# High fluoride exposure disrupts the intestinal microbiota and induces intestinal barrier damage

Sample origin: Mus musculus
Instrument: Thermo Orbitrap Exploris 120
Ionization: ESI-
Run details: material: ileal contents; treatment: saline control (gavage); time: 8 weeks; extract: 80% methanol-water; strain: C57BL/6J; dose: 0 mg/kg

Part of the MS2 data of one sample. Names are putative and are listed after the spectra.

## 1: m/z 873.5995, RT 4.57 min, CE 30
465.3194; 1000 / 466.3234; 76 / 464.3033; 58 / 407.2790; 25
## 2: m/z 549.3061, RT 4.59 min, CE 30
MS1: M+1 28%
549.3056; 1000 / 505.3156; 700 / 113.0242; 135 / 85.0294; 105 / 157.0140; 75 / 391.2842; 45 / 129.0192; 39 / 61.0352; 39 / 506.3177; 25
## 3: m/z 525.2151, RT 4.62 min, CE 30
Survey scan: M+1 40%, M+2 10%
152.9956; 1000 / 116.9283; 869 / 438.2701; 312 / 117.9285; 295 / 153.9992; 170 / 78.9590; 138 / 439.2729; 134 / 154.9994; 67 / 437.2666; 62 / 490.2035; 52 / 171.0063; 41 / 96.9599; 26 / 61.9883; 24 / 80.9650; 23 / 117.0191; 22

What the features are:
1 (873.5995): Unknown.
2 (549.3061): Best ion formula, uncertain: C30H45O9-. Estimated probability 0.61.
Annotated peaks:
85.0294 = C4H5O2-
113.0242 = C5H5O3-
129.0192 = C5H5O4-
157.0140 = C6H5O5-
391.2842 = C24H39O4-
505.3156 = C29H45O7- (CO2 lost)
549.3056 = C30H45O9- precursor
3 (525.2151): Unassigned.
